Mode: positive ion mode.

{"spectrum_id": "F1", "prec_mz": 288.1146, "precursor_charge": "1+", "energy": 20, "m_z": [42.033, 56.048, 57.053, 70.065, 85.027, 87.062, 99.056, 116.069, 127.048, 145.059, 173.057, 173.090, 185.089, 224.102], "i": [9, 7, 5, 100, 8, 8, 7, 38, 25, 12, 7, 24, 5, 12], "ann": ["C2H4N+", "C3H6N+", "", "C4H8N+", "C4H5O2+", "", "C4H7N2O+", "C5H10NO2+", "C5H7N2O2+", "C5H9N2O3+", "C6H9N2O4+", "C7H13N2O3+", "", "C10H14N3O3+ (CH2O2 + H2O lost)"]}
ID: Likely formula C11H17N3O6 ([M+H]+, ion C11H18N3O6+). Retention 195 s.
Chance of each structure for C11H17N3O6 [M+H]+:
  Asp-Gly-Pro, NC(CC(=O)O)C(=O)NCC(=O)N1CCCC1C(=O)O 0.22
  NC(CC(=O)NCC(=O)N1CCCC1C(=O)O)C(=O)O (in silico) 0.14
  not listed 0.64

{"spectrum_id": "F2", "prec_mz": 245.1572, "precursor_charge": "1+", "energy": 20, "m_z": [43.054, 44.049, 57.044, 60.044, 70.064, 71.060, 72.080, 115.085, 116.069, 157.096, 158.079, 172.104, 203.150, 245.159], "i": [25, 46, 50, 23, 88, 90, 25, 32, 21, 26, 100, 27, 25, 68], "ann": ["C3H7+", "C2H6N+", "C2H5N2+", "C2H6NO+", "C4H8N+", "C3H7N2+", "C4H10N+", "C5H11N2O+", "C5H10NO2+", "C7H13N2O2+ (C3H8N2O lost)", "", "", "C8H19N4O2+ (C2H2O lost)", "C10H21N4O3+ precursor"]}
ID: Likely formula C10H20N4O3 ([M+H]+, ion C10H21N4O3+). Retention 246 s.
Chance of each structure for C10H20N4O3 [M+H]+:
  CN=C(NC)NCCCC(NC(C)=O)C(=O)O (in silico) 0.21
  not listed 0.79

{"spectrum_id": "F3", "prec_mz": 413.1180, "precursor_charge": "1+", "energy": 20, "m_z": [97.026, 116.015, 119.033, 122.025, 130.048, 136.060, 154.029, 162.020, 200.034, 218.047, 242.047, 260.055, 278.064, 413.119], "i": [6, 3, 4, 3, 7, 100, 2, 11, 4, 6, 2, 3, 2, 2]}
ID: Likely formula C15H20N6O6S ([M+H]+, ion C15H21N6O6S+). Class: 5'-deoxyribonucleosides. Retention 306 s.
Chance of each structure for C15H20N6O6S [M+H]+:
  CC(=O)NC(CSCC1OC(n2cnc3c(N)ncnc32)C(O)C1O)C(=O)O (in silico) 0.22
  not listed 0.78

{"spectrum_id": "F4", "prec_mz": 290.1305, "precursor_charge": "1+", "energy": 20, "m_z": [43.018, 46.028, 55.053, 56.049, 70.028, 72.080, 74.023, 118.085, 127.049, 129.100, 145.059, 173.054, 175.105, 226.117], "i": [13, 15, 16, 12, 60, 100, 20, 29, 12, 28, 56, 21, 37, 42], "ann": ["C2H3O+", "CH4NO+", "C4H7+", "C3H6N+", "C3H4NO+", "C4H10N+", "C2H4NO2+", "C5H12NO2+", "C5H7N2O2+", "C6H13N2O+", "C5H9N2O3+", "C6H9N2O4+", "C7H15N2O3+", "C10H16N3O3+ (CH2O2 + H2O lost)"]}
ID: Likely formula C11H19N3O6 ([M+H]+, ion C11H20N3O6+). Retention 285 s.
Chance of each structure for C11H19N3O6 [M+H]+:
  Asp-Gly-Val, CC(C)C(NC(=O)CNC(=O)C(N)CC(=O)O)C(=O)O 0.09
  CC(C)C(NC(=O)CNC(=O)CC(N)C(=O)O)C(=O)O (in silico) 0.05
  not listed 0.86

{"spectrum_id": "F5", "prec_mz": 112.0489, "precursor_charge": "1+", "energy": 20, "m_z": [40.018, 42.035, 43.003, 52.017, 59.998, 64.025, 67.028, 69.045, 95.022, 112.047], "i": [72, 47, 13, 100, 17, 4, 41, 66, 35, 30], "ann": ["C2H2N+ (C2H4N2O lost)", "C2H4N+ (C2H2N2O lost)", "", "C3H2N+ (CH4N2O lost)", "", "", "C3H3N2+ (CH3NO lost)", "C3H5N2+ (HNCO lost)", "C4H3N2O+ (NH3 lost)", ""]}
ID: Tentative: Cytosine (C4H5N3O, [M+H]+), c1c[nH]c(=O)nc1N, or a close isomer. Retention 234 s.

{"spectrum_id": "F6", "prec_mz": 247.1257, "precursor_charge": "1+", "energy": 20, "m_z": [41.038, 43.017, 44.050, 46.065, 55.053, 56.049, 56.057, 72.080, 73.083, 84.043, 118.084, 130.048, 184.094, 230.099], "i": [9, 3, 3, 6, 40, 24, 3, 100, 4, 33, 9, 11, 10, 6], "ann": ["C3H5+", "", "", "C2H8N+", "C4H7+", "C3H6N+", "", "C4H10N+", "", "C4H6NO+", "C5H12NO2+", "C5H8NO3+", "C9H14NO3+ (CH5NO2 lost)", "C10H16NO5+ (NH3 lost)"]}
ID: Ion formula C10H19N2O5+; adduct and structure open. Class: Carboxylic acids and derivatives. Retention 298 s.

{"spectrum_id": "F7", "prec_mz": 523.0624, "precursor_charge": "1+", "energy": 20, "m_z": [119.047, 123.043, 136.074, 165.052, 182.079, 183.082, 184.081, 199.007, 202.999, 216.030, 216.055, 217.034, 262.035, 263.040], "i": [11, 21, 37, 22, 100, 9, 6, 6, 6, 87, 6, 14, 73, 8], "ann": ["C8H7O+", "C7H7O2+", "C8H10NO+", "", "C9H12NO3+", "", "", "", "", "", "", "", "", ""]}
ID: Ion formula C18H23N2O12S2+; adduct and structure open. Class: Carboxylic acids and derivatives. Retention 262 s.

{"spectrum_id": "F8", "prec_mz": 322.0724, "precursor_charge": "1+", "energy": 20, "m_z": [41.038, 43.018, 56.049, 84.043, 130.049, 138.017, 148.038, 156.027, 166.047, 194.042, 212.053, 222.037, 240.047, 258.056], "i": [20, 25, 100, 83, 20, 17, 51, 21, 20, 100, 95, 30, 55, 29], "ann": ["C3H5+", "C2H3O+", "C3H6N+", "C4H6NO+", "C5H8NO3+", "C6H4NO3+", "C8H6NO2+", "C6H6NO4+", "C8H8NO3+", "C9H8NO4+", "C9H10NO5+", "C10H8NO5+", "C10H10NO6+ (CH6O4 lost)", ""]}
ID: Likely formula C11H15NO10 ([M+H]+, ion C11H16NO10+). Class: Carboxylic acids and derivatives. Retention 203 s.
Chance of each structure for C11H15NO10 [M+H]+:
  O=C(O)CCC(NC(=O)CC(O)(CC(=O)O)C(=O)O)C(=O)O 0.10
  O=C(O)CCC(NC(=O)C(O)(CC(=O)O)CC(=O)O)C(=O)O 0.07
  not listed 0.83

{"spectrum_id": "F9", "prec_mz": 173.1625, "precursor_charge": "1+", "energy": 20, "m_z": [41.038, 42.033, 43.054, 44.049, 56.049, 58.065, 58.994, 59.072, 60.080, 69.069, 71.048, 84.081, 86.095, 100.074], "i": [95, 13, 96, 8, 11, 39, 5, 31, 10, 22, 33, 21, 100, 7], "ann": ["C3H5+", "C2H4N+", "C3H7+", "C2H6N+", "C3H6N+", "C3H8N+", "", "", "C3H10N+", "C5H9+", "C4H7O+", "C5H10N+ (C4H11NO lost)", "C5H12N+ (C4H9NO lost)", "C5H10NO+ (C4H11N lost)"]}
ID: Ion formula C9H21N2O+; adduct and structure open. Retention 295 s.

{"spectrum_id": "F10", "prec_mz": 130.0626, "precursor_charge": "1+", "energy": 20, "m_z": [41.026, 50.015, 51.023, 53.038, 71.048, 72.935, 75.022, 76.916, 77.036, 109.115, 111.094, 127.936, 130.062], "i": [6, 20, 100, 61, 2, 6, 19, 2, 5, 2, 2, 2, 40], "ann": ["", "", "C4H3+ (C5H5N lost)", "C4H5+ (C5H3N lost)", "", "", "", "", "", "", "", "", ""]}
ID: Ion formula C9H8N+; adduct and structure open. Retention 263 s.

{"spectrum_id": "F11", "prec_mz": 307.1182, "precursor_charge": "1+", "energy": 20, "m_z": [42.033, 55.055, 81.043, 85.028, 113.028, 122.069, 123.072, 144.046, 153.064, 154.067, 155.070, 164.080, 185.080, 244.150], "i": [24, 10, 8, 13, 23, 100, 12, 34, 18, 8, 9, 83, 8, 33], "ann": ["C2H4N+", "C4H7+", "C4H5N2+", "C4H5O2+", "", "C6H8N3+", "", "C6H10NOS+", "C7H9N2O2+", "", "", "C8H10N3O+", "C10H9N4+", ""]}
ID: Likely formula C14H19N4O2S ([M]+, ion C14H19N4O2S+). Retention 283 s.
Chance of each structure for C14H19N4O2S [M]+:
  CC(=O)Nc1nc(C)ncc1C[n+]1csc(CCO)c1C (in silico) 0.13
  CC(=O)OCCc1sc[n+](Cc2cnc(C)nc2N)c1C 0.08
  not listed 0.79

{"spectrum_id": "F12", "prec_mz": 230.1353, "precursor_charge": "1+", "energy": 20, "m_z": [41.037, 42.033, 43.017, 44.049, 53.037, 56.049, 57.033, 60.080, 69.033, 84.080, 85.027, 127.085, 128.068, 142.083], "i": [19, 40, 25, 11, 14, 15, 19, 35, 23, 55, 100, 22, 21, 10], "ann": ["C3H5+", "C2H4N+", "C2H3O+", "C2H6N+", "C4H5+", "C3H6N+", "C3H5O+", "C3H10N+", "C4H5O+", "C5H10N+", "C4H5O2+", "", "C6H10NO2+", ""]}
ID: Ion formula C11H20NO4+; adduct and structure open. Retention 286 s.

{"spectrum_id": "F13", "prec_mz": 326.0826, "precursor_charge": "1+", "energy": 20, "m_z": [104.049, 121.026, 122.058, 123.063, 132.043, 133.026, 150.053, 151.057, 326.083], "i": [1, 4, 13, 1, 4, 4, 100, 6, 15], "ann": ["", "", "C7H8NO+", "", "", "C8H5O2+", "C8H8NO2+", "", "C14H16NO8+ precursor"]}
ID: Likely formula C14H15NO8 ([M+H]+, ion C14H16NO8+). Class: Organooxygen compounds. Retention 289 s.

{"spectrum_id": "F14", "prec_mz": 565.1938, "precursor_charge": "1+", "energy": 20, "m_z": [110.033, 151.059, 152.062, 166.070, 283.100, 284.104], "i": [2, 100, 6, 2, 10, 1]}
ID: Ion formula C22H29N8O10+; adduct and structure open. Retention 309 s.
Chance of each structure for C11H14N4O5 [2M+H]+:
  6-O-methylinosine, COc1ncnc2c1ncn2C1OC(CO)C(O)C1O 0.30
  1-Methylinosine, Cn1cnc2c(ncn2C2OC(CO)C(O)C2O)c1=O 0.12
  dehydrocoformycin, O=C1CNC=Nc2c1ncn2C1OC(CO)C(O)C1O 0.03
  not listed 0.55

{"spectrum_id": "F15", "prec_mz": 211.0683, "precursor_charge": "1+", "energy": 20, "m_z": [70.064, 106.026, 108.043, 109.050, 124.037, 137.069, 138.052, 150.040, 165.064, 166.066, 167.079, 170.079, 185.101, 211.069], "i": [4, 2, 6, 9, 3, 5, 3, 9, 100, 9, 6, 2, 2, 34], "ann": ["", "", "C6H6NO+", "", "", "C7H9N2O+ (C2H2O3 lost)", "", "", "C8H9N2O2+ (CH2O2 lost)", "", "C8H11N2O2+ (CO2 lost)", "", "", "C9H11N2O4+ precursor"]}
ID: Likely formula C9H10N2O4 ([M+H]+, ion C9H11N2O4+). Retention 315 s.
Chance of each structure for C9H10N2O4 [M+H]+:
  2-[(1-methyl-6-oxopyridine-3-carbonyl)amino]acetic acid, Cn1cc(C(=O)NCC(=O)O)ccc1=O 0.24
  not listed 0.76

{"spectrum_id": "F16", "prec_mz": 365.0900, "precursor_charge": "1+", "energy": 20, "m_z": [43.029, 44.013, 55.029, 70.039, 124.048, 126.028, 127.032, 152.007, 155.055, 156.061, 167.055, 171.087, 183.049, 184.052], "i": [10, 1, 5, 1, 1, 14, 1, 4, 21, 2, 2, 1, 100, 7], "ann": ["", "", "C2H3N2+", "", "", "C4H4N3O2+", "", "", "", "", "", "", "", ""]}
ID: Ion formula C12H13N8O6+; adduct and structure open. Class: Imidazopyrimidines. Retention 299 s.

{"spectrum_id": "F17", "prec_mz": 86.0954, "precursor_charge": "1+", "energy": 20, "m_z": [41.038, 42.033, 53.002, 64.081, 67.052, 69.008, 69.069, 72.079, 74.065, 81.925, 86.095], "i": [100, 53, 32, 8, 39, 45, 52, 8, 8, 8, 55], "ann": ["C3H5+ (C2H7N lost)", "C2H4N+ (C3H8 lost)", "", "", "", "", "C5H9+ (NH3 lost)", "C4H10N+ (CH2 lost)", "", "", "C5H12N+ precursor"]}
ID: Likely formula C5H11N ([M+H]+, ion C5H12N+). Retention 293 s.
Chance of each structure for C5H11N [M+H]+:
  Cyclopentylamine, NC1CCCC1 0.12
  2-Methylpyrrolidine, CC1CCCN1 0.07
  Piperidine, C1CCNCC1 0.06
  not listed 0.75

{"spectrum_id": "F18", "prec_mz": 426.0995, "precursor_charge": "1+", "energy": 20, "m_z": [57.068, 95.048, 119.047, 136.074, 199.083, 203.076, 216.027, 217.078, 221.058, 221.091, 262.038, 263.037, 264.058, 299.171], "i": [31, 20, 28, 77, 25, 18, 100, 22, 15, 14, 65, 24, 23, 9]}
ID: No confident match or formula. Retention 257 s.

{"spectrum_id": "F19", "prec_mz": 314.1667, "precursor_charge": "1+", "energy": 20, "m_z": [57.033, 57.070, 95.059, 112.086, 113.089, 115.038, 125.033, 138.089, 164.117, 173.162, 182.127, 183.129, 184.134, 314.167], "i": [1, 1, 9, 18, 1, 1, 1, 2, 11, 2, 100, 11, 1, 9], "ann": ["", "", "C5H7N2+", "C5H10N3+", "", "", "", "", "C9H14N3+", "", "C9H16N3O+", "", "", "C14H24N3O5+ precursor"]}
ID: Likely formula C14H23N3O5 ([M+H]+, ion C14H24N3O5+). Retention 292 s.

{"spectrum_id": "F20", "prec_mz": 271.0884, "precursor_charge": "1+", "energy": 20, "m_z": [41.038, 43.018, 45.033, 55.017, 55.053, 56.048, 57.032, 66.032, 72.080, 78.032, 122.022, 133.048, 139.048, 140.033], "i": [8, 33, 15, 30, 6, 6, 36, 6, 7, 7, 74, 6, 100, 16], "ann": ["C3H5+", "C2H3O+", "C2H5O+", "C3H3O+", "C4H7+", "C3H6N+", "C3H5O+", "C4H4N+", "C4H10N+", "C5H4N+", "C6H4NO2+", "C5H9O4+", "C6H7N2O2+", "C6H6NO3+"]}
ID: Likely formula C11H14N2O6 ([M+H]+, ion C11H15N2O6+). Retention 292 s.

{"spectrum_id": "F21", "prec_mz": 153.0635, "precursor_charge": "1+", "energy": 20, "m_z": [42.033, 44.013, 51.023, 53.038, 65.038, 67.041, 78.033, 80.048, 92.049, 108.043, 110.059, 122.021, 126.054, 153.063], "i": [23, 10, 11, 18, 16, 20, 9, 14, 8, 16, 21, 8, 11, 100], "ann": ["C2H4N+", "CH2NO+", "C4H3+", "C4H5+", "C5H5+ (C2H4N2O2 lost)", "", "C5H4N+ (C2H5NO2 lost)", "C5H6N+ (C2H3NO2 lost)", "C6H6N+ (CH3NO2 lost)", "C6H6NO+ (CH3NO lost)", "C6H8NO+ (HNCO lost)", "", "C6H8NO2+ (HCN lost)", "C7H9N2O2+ precursor"]}
ID: Ion formula C7H9N2O2+; adduct and structure open. Class: Pyridines and derivatives. Retention 280 s.

{"spectrum_id": "F22", "prec_mz": 333.1007, "precursor_charge": "1+", "energy": 20, "m_z": [42.033, 43.054, 55.028, 56.050, 57.069, 72.079, 80.057, 83.048, 124.049, 125.046, 150.027, 167.054, 168.057, 183.039], "i": [5, 2, 3, 1, 1, 2, 1, 1, 39, 2, 6, 100, 5, 2], "ann": ["C2H4N+", "", "", "", "", "", "", "", "", "", "", "", "", ""]}
ID: Ion formula C12H13N8O4+; adduct and structure open. Class: Imidazopyrimidines. Retention 296 s.

{"spectrum_id": "F23", "prec_mz": 84.0799, "precursor_charge": "1+", "energy": 20, "m_z": [42.033, 43.018, 54.038, 56.049, 66.069, 67.053, 84.079], "i": [73, 47, 37, 100, 6, 35, 53], "ann": ["C2H4N+ (C3H6 lost)", "", "", "C3H6N+ (C2H4 lost)", "", "C5H7+ (NH3 lost)", "C5H10N+ precursor"]}
ID: Ion formula C5H10N+; adduct and structure open. May be an in-source fragment. Retention 288 s.

{"spectrum_id": "F24", "prec_mz": 120.0789, "precursor_charge": "1+", "energy": 20, "m_z": [41.038, 42.033, 50.015, 51.022, 53.038, 54.040, 55.017, 63.023, 65.038, 77.038, 91.053, 102.045, 103.053, 120.079], "i": [5, 32, 36, 94, 100, 5, 5, 6, 13, 16, 10, 5, 42, 26], "ann": ["C3H5+ (C5H5N lost)", "C2H4N+ (C6H6 lost)", "", "C4H3+ (C4H7N lost)", "C4H5+ (C4H5N lost)", "", "", "C5H3+ (C3H7N lost)", "C5H5+ (C3H5N lost)", "C6H5+ (C2H5N lost)", "C7H7+ (CH3N lost)", "", "C8H7+ (NH3 lost)", "C8H10N+ precursor"]}
ID: Ion formula C8H10N+; adduct and structure open. Retention 304 s.

{"spectrum_id": "F25", "prec_mz": 203.0783, "precursor_charge": "1+", "energy": 20, "m_z": [43.018, 52.017, 57.032, 77.037, 78.041, 86.095, 128.046, 130.064, 131.066, 156.998, 157.074, 158.077, 185.070, 203.079], "i": [12, 5, 6, 11, 5, 7, 10, 100, 6, 6, 63, 12, 5, 35], "ann": ["C2H3O+", "C3H2N+", "C3H5O+", "C6H5+", "", "", "", "C9H8N+ (C2H3NO2 lost)", "", "", "C10H9N2+ (CH2O2 lost)", "", "C11H9N2O+ (H2O lost)", "C11H11N2O2+ precursor"]}
ID: Tentative composition C11H11N2O2+. Retention 263 s.

{"spectrum_id": "F26", "prec_mz": 124.0487, "precursor_charge": "1+", "energy": 20, "m_z": [42.033, 44.012, 44.050, 53.012, 54.021, 55.028, 56.012, 67.028, 68.048, 69.044, 70.027, 70.047, 70.064, 124.050], "i": [100, 2, 3, 4, 5, 59, 9, 49, 3, 32, 3, 2, 3, 6], "ann": ["C2H4N+ (C3H2N2O lost)", "", "", "C2HN2+ (C3H5NO lost)", "", "C2H3N2+ (C3H3NO lost)", "C2H2NO+ (C3H4N2 lost)", "C3H3N2+ (C2H3NO lost)", "", "C3H5N2+ (C2HNO lost)", "", "", "", "C5H6N3O+ precursor"]}
ID: Likely formula C5H5N3O ([M+H]+, ion C5H6N3O+). Retention 295 s.

{"spectrum_id": "F27", "prec_mz": 174.1466, "precursor_charge": "1+", "energy": 20, "m_z": [41.038, 42.033, 43.041, 43.053, 44.050, 56.049, 58.064, 59.072, 60.080, 67.054, 69.069, 73.065, 84.079, 174.146], "i": [7, 7, 5, 4, 9, 8, 100, 62, 20, 3, 8, 2, 2, 12], "ann": ["", "C2H4N+", "", "", "", "C3H6N+", "C3H8N+", "", "C3H10N+", "", "C5H9+", "C4H9O+", "", "C9H20NO2+ precursor"]}
ID: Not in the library, but it fragments like a known compound (CCCC(C(=O)[O-])[N+](C)(C)C) offset by +14.0157 = +CH2. Likely C9H19NO2, observed as [M+H]+. Reads as one more CH2 (methylated form or homolog). Treat the relationship as a lead only. Retention 289 s.

{"spectrum_id": "F28", "prec_mz": 118.0844, "precursor_charge": "1+", "energy": 20, "m_z": [51.022, 55.054, 65.036, 72.080, 75.004, 99.129], "i": [10, 100, 7, 40, 8, 2], "ann": ["C4H3+ (CH9NO2 lost)", "C4H7+ (CH5NO2 lost)", "", "C4H10N+ (CH2O2 lost)", "", ""]}
ID: Ion formula C5H12NO2+; adduct and structure open. May be an in-source fragment. Retention 299 s.

{"spectrum_id": "F29", "prec_mz": 174.1205, "precursor_charge": "1+", "energy": 20, "m_z": [41.038, 43.018, 43.028, 44.049, 44.997, 45.033, 53.038, 55.053, 56.037, 56.048, 57.044, 71.060, 87.042, 132.039], "i": [14, 26, 6, 14, 10, 26, 10, 7, 6, 7, 100, 76, 30, 6], "ann": ["C3H5+", "C2H3O+", "", "C2H6N+", "CHO2+", "C2H5O+", "C4H5+", "C4H7+", "", "C3H6N+", "C2H5N2+", "C3H7N2+", "", ""]}
ID: Ion formula C7H16N3O2+; adduct and structure open. Retention 244 s.

{"spectrum_id": "F30", "prec_mz": 167.0538, "precursor_charge": "1+", "energy": 20, "m_z": [42.034, 53.013, 55.028, 67.028, 69.045, 70.027, 96.053, 97.025, 124.049, 125.051, 142.059, 149.043, 150.027, 167.054], "i": [36, 4, 27, 4, 8, 2, 2, 2, 100, 4, 3, 3, 29, 52], "ann": ["C2H4N+", "", "", "C3H3N2+", "C3H5N2+ (C3H2N2O2 lost)", "C3H4NO+ (C3H3N3O lost)", "", "", "C5H6N3O+ (HNCO lost)", "", "", "", "", "C6H7N4O2+ precursor"]}
ID: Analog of 7-MeG (Cn1cnc2[nH]c(=N)nc(O)c21); mass difference +0.9840, +O -HN. So [M+H]+ of C6H6N4O2. Most simply NH replaced by O (such as amide to acid), position undetermined. The formula is firmer than the structure. Retention 296 s.

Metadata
Organism: Homo sapiens
Mass spectrometer: Bruker TIMS tof MS
Preparation in this study: Urine centrifuged, passed through 10 kDa FASP membrane (filtrate and residue collected) or left untreated, water-diluted; reversed-phase C18 LC, Bruker timsTOF/QTOF, positive mode, auto-MS/MS.
Material: urine
Extract: FASP filtrate
Sample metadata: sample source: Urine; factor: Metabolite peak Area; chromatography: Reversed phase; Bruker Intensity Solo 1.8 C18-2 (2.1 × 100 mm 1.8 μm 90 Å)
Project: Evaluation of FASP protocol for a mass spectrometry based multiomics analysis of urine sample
